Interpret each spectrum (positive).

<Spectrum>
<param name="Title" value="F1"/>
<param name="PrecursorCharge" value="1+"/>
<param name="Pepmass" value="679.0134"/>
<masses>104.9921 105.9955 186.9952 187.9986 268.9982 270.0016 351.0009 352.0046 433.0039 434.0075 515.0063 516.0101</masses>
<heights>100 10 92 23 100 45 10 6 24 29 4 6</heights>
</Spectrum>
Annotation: No annotation. Observed at 10.4 min. Energy setting: 35.

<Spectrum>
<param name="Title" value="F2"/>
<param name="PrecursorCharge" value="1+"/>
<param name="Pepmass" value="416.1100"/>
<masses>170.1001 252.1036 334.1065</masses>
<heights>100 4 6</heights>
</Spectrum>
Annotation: Unknown. Observed at 10.5 min. Energy setting: 35.

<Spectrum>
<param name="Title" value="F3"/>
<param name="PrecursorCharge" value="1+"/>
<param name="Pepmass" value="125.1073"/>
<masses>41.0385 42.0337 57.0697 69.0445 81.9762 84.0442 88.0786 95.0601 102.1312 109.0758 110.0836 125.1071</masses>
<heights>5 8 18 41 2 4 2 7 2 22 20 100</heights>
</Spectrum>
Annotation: Composition C7H13N2+; not identified further. Observed at 10.3 min. Energy setting: 35.
Annotated peaks: 41.0385: C3H5+ (C4H8N2 lost) | 42.0337: C2H4N+ (C5H9N lost) | 57.0697: C4H9+ (C3H4N2 lost) | 69.0445: C3H5N2+ (C4H8 lost) | 95.0601: C5H7N2+ (C2H6 lost) | 109.0758: C6H9N2+ (CH4 lost) | 125.1071: precursor

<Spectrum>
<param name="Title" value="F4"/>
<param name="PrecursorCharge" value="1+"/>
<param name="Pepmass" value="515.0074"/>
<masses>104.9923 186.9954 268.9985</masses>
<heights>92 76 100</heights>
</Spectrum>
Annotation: Not annotated. Observed at 10.5 min. Energy setting: 35.

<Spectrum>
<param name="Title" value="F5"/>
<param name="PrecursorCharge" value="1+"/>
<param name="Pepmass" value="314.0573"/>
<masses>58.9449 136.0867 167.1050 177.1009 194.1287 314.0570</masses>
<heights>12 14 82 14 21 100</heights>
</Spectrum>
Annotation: Unknown. Observed at 10.4 min. Energy setting: 35.

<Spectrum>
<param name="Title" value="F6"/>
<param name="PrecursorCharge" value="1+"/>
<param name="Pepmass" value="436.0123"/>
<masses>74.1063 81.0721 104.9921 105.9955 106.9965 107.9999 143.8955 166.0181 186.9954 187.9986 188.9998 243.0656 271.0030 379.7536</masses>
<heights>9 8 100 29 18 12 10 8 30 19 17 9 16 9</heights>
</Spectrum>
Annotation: No annotation. Observed at 10.5 min. Energy setting: 35.

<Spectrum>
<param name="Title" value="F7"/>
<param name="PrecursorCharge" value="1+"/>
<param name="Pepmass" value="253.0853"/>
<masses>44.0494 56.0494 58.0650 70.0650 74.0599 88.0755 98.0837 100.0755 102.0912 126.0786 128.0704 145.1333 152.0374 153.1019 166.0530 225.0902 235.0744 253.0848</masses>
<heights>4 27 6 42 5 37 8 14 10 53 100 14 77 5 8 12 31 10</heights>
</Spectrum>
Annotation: Ion C8H17N2O5S+, likely [M+H]+ of C8H16N2O5S; structure open. Observed at 10.3 min. Energy setting: 35.
Annotated peaks: 44.0494: C2H6N+ | 56.0494: C3H6N+ | 58.0650: C3H8N+ | 70.0650: C4H8N+ | 74.0599: C3H8NO+ | 88.0755: C4H10NO+ | 100.0755: C5H10NO+ | 102.0912: C5H12NO+ | 128.0704: C6H10NO2+ | 145.1333: C7H17N2O+ | 152.0374: C4H10NO3S+ | 153.1019: C8H13N2O+ (H4O4S lost) | 166.0530: C5H12NO3S+ (C3H5NO2 lost) | 225.0902: C7H17N2O4S+ (CO lost) | 235.0744: C8H15N2O4S+ (H2O lost) | 253.0848: precursor
Chance of each structure for C8H16N2O5S [M+H]+: O=C1CN(CCO)CCN1CCS(=O)(=O)O (in silico) 0.09 | O=C1CN(CCS(=O)(=O)O)CCN1CCO (in silico) 0.05 | other 0.86

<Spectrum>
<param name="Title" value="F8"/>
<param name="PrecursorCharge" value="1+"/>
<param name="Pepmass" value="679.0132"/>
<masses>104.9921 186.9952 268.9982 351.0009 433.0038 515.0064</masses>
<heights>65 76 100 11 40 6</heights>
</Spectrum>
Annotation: Unassigned. Observed at 10.6 min. Energy setting: 35.

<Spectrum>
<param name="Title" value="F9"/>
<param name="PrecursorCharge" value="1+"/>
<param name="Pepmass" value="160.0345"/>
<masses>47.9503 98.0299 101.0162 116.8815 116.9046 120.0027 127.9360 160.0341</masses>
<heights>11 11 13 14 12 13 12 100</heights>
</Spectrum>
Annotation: Unassigned. Observed at 10.5 min. Energy setting: 35.

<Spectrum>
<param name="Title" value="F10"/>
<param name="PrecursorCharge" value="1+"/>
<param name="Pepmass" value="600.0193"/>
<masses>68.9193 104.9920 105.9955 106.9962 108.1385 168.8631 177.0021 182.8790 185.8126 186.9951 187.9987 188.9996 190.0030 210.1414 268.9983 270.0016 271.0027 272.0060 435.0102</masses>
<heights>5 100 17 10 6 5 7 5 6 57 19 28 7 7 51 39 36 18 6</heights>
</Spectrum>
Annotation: No annotation. Observed at 10.5 min. Energy setting: 35.

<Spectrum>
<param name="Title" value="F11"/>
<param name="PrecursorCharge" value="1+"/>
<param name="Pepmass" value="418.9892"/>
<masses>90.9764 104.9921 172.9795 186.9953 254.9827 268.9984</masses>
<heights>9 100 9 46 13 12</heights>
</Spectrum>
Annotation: Unknown. Observed at 10.6 min. Energy setting: 35.

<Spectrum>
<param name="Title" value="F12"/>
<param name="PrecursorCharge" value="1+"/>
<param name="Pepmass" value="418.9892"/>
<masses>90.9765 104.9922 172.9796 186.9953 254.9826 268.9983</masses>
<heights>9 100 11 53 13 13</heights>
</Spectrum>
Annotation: Unassigned. Observed at 10.5 min. Energy setting: 35.

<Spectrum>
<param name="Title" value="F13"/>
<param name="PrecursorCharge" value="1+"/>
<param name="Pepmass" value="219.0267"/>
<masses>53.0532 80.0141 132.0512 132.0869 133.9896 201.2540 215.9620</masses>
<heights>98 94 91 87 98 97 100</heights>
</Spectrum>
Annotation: No annotation. Observed at 10.4 min. Energy setting: 35.

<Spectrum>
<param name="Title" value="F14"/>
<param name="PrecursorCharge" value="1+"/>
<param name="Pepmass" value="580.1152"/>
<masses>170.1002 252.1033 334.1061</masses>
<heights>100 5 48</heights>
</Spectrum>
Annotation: Unknown. Observed at 10.4 min. Energy setting: 35.

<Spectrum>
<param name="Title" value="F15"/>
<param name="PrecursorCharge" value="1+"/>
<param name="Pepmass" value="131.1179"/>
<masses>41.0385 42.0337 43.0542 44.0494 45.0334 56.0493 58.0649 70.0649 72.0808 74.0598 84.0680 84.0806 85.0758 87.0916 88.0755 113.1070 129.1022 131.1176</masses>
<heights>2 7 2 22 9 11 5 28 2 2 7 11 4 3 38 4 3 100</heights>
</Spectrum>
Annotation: Neutral formula C6H14N2O ([M+H]+); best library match 1-Piperazineethanol, SMILES OCCN1CCNCC1. Observed at 10.5 min. Energy setting: 35.
Annotated peaks: 41.0385: C3H5+ (C3H10N2O lost) | 42.0337: C2H4N+ (C4H11NO lost) | 43.0542: C3H7+ (C3H8N2O lost) | 44.0494: C2H6N+ (C4H9NO lost) | 45.0334: C2H5O+ (C4H10N2 lost) | 56.0493: C3H6N+ (C3H9NO lost) | 58.0649: C3H8N+ (C3H7NO lost) | 70.0649: C4H8N+ (C2H7NO lost) | 72.0808: C4H10N+ (C2H5NO lost) | 74.0598: C3H8NO+ (C3H7N lost) | 84.0806: C5H10N+ (CH5NO lost) | 85.0758: C4H9N2+ (C2H6O lost) | 87.0916: C4H11N2+ (C2H4O lost) | 88.0755: C4H10NO+ (C2H5N lost) | 113.1070: C6H13N2+ (H2O lost) | 131.1176: precursor

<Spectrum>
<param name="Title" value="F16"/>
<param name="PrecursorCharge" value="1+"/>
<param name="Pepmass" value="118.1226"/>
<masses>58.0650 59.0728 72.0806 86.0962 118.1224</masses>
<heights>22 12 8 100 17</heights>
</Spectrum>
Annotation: Composition C6H16NO+; not identified further. Observed at 10.4 min. Energy setting: 35.
Annotated peaks: 58.0650: C3H8N+ (C3H8O lost) | 72.0806: C4H10N+ (C2H6O lost) | 86.0962: C5H12N+ (CH4O lost) | 118.1224: precursor

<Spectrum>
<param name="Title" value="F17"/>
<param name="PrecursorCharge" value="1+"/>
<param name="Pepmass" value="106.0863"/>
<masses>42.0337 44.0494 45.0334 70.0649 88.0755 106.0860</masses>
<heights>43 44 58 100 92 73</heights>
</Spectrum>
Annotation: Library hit: Diethanolamine; C4H11NO2; [M+H]+; OCCNCCO. A positional isomer or stereoisomer could give the same spectrum. Observed at 10.4 min. Energy setting: 35.
Annotated peaks: 42.0337: C2H4N+ (C2H8O2 lost) | 44.0494: C2H6N+ (C2H6O2 lost) | 45.0334: C2H5O+ (C2H7NO lost) | 70.0649: C4H8N+ (2 H2O lost) | 88.0755: C4H10NO+ (H2O lost) | 106.0860: precursor

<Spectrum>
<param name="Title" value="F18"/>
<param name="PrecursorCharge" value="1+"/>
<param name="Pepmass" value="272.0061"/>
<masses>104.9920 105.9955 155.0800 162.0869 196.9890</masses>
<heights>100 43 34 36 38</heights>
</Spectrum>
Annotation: Not annotated. Observed at 10.5 min. Energy setting: 35.

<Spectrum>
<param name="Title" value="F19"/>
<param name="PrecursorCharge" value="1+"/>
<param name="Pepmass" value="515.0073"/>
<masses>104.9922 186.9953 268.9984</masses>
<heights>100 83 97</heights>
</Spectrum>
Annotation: No confident match or formula. Observed at 10.4 min. Energy setting: 35.

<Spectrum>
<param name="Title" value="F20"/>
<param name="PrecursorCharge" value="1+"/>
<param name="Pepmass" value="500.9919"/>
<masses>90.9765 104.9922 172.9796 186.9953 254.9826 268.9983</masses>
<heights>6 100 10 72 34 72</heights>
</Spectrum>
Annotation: No annotation. Observed at 10.5 min. Energy setting: 35.

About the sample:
Sample origin: Homo sapiens
Acquired on: Thermo Orbitrap Fusion Lumos Tribrid
Study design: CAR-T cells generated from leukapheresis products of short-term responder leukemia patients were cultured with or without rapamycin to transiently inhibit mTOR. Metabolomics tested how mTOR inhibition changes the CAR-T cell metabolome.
Material: CAR-T cells
Treatment: rapamycin (mTOR inhibitor)
Method: HILIC positive mode
Health: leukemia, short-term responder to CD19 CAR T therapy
Sample metadata: outcome: Short term responders
Dataset: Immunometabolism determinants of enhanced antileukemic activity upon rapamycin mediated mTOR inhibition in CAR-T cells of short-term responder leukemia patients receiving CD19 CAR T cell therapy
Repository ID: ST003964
